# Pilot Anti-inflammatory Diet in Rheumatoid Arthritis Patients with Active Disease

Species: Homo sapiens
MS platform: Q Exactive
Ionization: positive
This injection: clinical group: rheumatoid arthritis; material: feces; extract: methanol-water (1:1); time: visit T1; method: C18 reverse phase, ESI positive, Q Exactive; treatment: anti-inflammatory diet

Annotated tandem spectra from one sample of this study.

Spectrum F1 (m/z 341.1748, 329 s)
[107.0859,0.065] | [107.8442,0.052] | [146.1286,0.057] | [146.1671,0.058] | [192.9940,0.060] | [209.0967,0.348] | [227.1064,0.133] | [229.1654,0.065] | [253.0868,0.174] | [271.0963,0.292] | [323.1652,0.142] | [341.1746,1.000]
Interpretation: Best ion formula, uncertain: C21H25O4+. (p = 0.87).
Fragment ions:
- 107.0859 C8H11+
- 209.0967 C15H13O+
- 227.1064 C15H15O2+
- 253.0868 C16H13O3+
- 271.0963 C16H15O4+
- 323.1652 C21H23O3+
- 341.1746 C21H25O4+ precursor

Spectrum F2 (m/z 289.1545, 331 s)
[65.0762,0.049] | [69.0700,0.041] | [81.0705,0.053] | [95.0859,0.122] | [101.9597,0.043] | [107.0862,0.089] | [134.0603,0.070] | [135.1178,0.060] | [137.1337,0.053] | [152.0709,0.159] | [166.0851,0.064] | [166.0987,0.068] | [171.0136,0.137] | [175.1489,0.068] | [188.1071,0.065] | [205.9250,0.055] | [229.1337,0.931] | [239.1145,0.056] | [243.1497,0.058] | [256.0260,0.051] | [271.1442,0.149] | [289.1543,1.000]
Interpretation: C16H21N2O3+; most likely C16H20N2O3 as [M+H]+. No structure assigned. (p = 0.91).
Fragment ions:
- 69.0700 C5H9+
- 81.0705 C6H9+
- 95.0859 C7H11+
- 107.0862 C8H11+
- 134.0603 C8H8NO+
- 135.1178 C10H15+
- 137.1337 C10H17+
- 152.0709 C8H10NO2+
- 175.1489 C13H19+
- 188.1071 C12H14NO+
- 229.1337 C14H17N2O+
- 243.1497 C15H19N2O+
- 271.1442 C16H19N2O2+
- 289.1543 C16H21N2O3+ precursor

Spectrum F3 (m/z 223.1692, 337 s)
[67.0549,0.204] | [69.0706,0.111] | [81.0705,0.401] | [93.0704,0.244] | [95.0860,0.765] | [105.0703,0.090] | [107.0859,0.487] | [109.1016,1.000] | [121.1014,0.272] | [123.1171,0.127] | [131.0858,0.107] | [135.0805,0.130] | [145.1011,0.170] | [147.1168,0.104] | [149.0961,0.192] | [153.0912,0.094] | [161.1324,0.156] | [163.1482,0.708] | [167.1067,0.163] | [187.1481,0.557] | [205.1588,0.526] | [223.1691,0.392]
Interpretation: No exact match. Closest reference: 5-hydroxyculmorin, CC1(C)C(O)CCC2(C)C3C(O)CC2(C)C(O)C31 ([M+H-H2O]+ 237.1849), shifted by -14.0157 (-CH2). That gives C14H23O2+. Treat the relationship as a lead only.
Fragment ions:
- 67.0549 C5H7+
- 69.0706 C5H9+
- 81.0705 C6H9+
- 93.0704 C7H9+
- 95.0860 C7H11+
- 105.0703 C8H9+
- 107.0859 C8H11+
- 109.1016 C8H13+
- 121.1014 C9H13+
- 123.1171 C9H15+
- 135.0805 C9H11O+
- 145.1011 C11H13+
- 147.1168 C11H15+
- 149.0961 C10H13O+
- 161.1324 C12H17+
- 163.1482 C12H19+
- 187.1481 C14H19+
- 205.1588 C14H21O+
- 223.1691 C14H23O2+ precursor

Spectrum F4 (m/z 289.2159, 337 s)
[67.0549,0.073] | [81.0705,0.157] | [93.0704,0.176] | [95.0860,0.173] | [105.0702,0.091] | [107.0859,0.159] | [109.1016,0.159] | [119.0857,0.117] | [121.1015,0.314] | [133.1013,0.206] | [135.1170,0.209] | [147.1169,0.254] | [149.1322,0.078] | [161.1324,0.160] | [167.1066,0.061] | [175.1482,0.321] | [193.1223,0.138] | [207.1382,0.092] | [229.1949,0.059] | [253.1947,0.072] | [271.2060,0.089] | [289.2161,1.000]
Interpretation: The ion is C19H29O2+. (p = 1.00).
Fragment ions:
- 67.0549 C5H7+
- 81.0705 C6H9+
- 93.0704 C7H9+
- 95.0860 C7H11+
- 105.0702 C8H9+
- 107.0859 C8H11+
- 109.1016 C8H13+
- 119.0857 C9H11+
- 121.1015 C9H13+
- 133.1013 C10H13+
- 135.1170 C10H15+
- 147.1169 C11H15+
- 149.1322 C11H17+
- 161.1324 C12H17+
- 167.1066 C10H15O2+
- 175.1482 C13H19+
- 193.1223 C12H17O2+
- 207.1382 C13H19O2+
- 229.1949 C17H25+
- 253.1947 C19H25+
- 271.2060 C19H27O+
- 289.2161 C19H29O2+ precursor

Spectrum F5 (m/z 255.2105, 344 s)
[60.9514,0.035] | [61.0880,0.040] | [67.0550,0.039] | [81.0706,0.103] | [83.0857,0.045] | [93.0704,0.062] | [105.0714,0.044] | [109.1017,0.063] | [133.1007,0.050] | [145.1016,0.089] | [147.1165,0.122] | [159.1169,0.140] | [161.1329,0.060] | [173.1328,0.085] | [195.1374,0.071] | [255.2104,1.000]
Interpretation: The ion is C19H27+. May be an in-source fragment. (p = 1.00).
Fragment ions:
- 67.0550 C5H7+
- 81.0706 C6H9+
- 83.0857 C6H11+
- 93.0704 C7H9+
- 109.1017 C8H13+
- 133.1007 C10H13+
- 145.1016 C11H13+
- 147.1165 C11H15+
- 159.1169 C12H15+
- 161.1329 C12H17+
- 173.1328 C13H17+
- 255.2104 C19H27+ precursor

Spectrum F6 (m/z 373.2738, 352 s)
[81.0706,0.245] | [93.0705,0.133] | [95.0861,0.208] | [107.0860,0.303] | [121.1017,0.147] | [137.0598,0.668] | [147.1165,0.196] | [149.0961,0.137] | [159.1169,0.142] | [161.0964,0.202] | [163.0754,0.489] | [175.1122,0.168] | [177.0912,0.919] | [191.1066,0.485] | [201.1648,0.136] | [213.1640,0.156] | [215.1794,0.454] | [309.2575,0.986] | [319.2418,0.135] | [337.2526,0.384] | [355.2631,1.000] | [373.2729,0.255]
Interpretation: The ion is C24H37O3+. (p = 1.00).
Fragment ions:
- 81.0706 C6H9+
- 93.0705 C7H9+
- 95.0861 C7H11+
- 107.0860 C8H11+
- 121.1017 C9H13+
- 137.0598 C8H9O2+
- 147.1165 C11H15+
- 149.0961 C10H13O+
- 159.1169 C12H15+
- 161.0964 C11H13O+
- 163.0754 C10H11O2+
- 175.1122 C12H15O+
- 177.0912 C11H13O2+
- 191.1066 C12H15O2+
- 201.1648 C15H21+
- 213.1640 C16H21+
- 215.1794 C16H23+
- 309.2575 C23H33+
- 319.2418 C24H31+
- 337.2526 C24H33O+
- 355.2631 C24H35O2+
- 373.2729 C24H37O3+ precursor

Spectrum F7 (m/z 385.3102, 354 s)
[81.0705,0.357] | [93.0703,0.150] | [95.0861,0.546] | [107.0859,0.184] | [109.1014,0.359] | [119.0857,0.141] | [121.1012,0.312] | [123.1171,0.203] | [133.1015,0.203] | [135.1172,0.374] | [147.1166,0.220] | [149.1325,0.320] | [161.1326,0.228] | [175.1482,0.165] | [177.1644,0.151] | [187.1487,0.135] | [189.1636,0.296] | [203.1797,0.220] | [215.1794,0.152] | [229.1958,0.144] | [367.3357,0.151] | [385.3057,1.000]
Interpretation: [M+H-2H2O]+, C26H44O4, CCC1C(O)C2C3CCC(C(C)CCC(=O)O)C3(C)CCC2C2(C)CCC(O)CC12, Obeticholic acid [level 2].
Fragment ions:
- 81.0705 C6H9+
- 93.0703 C7H9+
- 95.0861 C7H11+
- 107.0859 C8H11+
- 109.1014 C8H13+
- 119.0857 C9H11+
- 121.1012 C9H13+
- 123.1171 C9H15+
- 133.1015 C10H13+
- 135.1172 C10H15+
- 147.1166 C11H15+
- 149.1325 C11H17+
- 161.1326 C12H17+
- 175.1482 C13H19+
- 177.1644 C13H21+
- 187.1487 C14H19+
- 189.1636 C14H21+
- 203.1797 C15H23+
- 229.1958 C17H25+

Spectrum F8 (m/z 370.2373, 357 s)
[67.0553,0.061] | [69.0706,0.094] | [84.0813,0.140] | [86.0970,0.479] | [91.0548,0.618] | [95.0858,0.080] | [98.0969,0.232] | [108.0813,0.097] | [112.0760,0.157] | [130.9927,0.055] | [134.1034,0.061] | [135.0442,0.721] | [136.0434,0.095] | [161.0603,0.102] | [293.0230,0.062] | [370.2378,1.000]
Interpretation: C23H32NO3+; most likely C23H31NO3 as [M+H]+. No structure assigned. (p = 0.94).
Fragment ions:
- 67.0553 C5H7+
- 69.0706 C5H9+
- 84.0813 C5H10N+
- 86.0970 C5H12N+
- 91.0548 C7H7+
- 95.0858 C7H11+
- 98.0969 C6H12N+
- 108.0813 C7H10N+
- 112.0760 C6H10NO+
- 135.0442 C8H7O2+
- 161.0603 C10H9O2+
- 370.2378 C23H32NO3+ precursor
Ranked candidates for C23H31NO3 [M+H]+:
- 47% O=C(C=CCCCCCCC=Cc1ccc2c(c1)OCO2)N1CCCCC1
- 53% something else
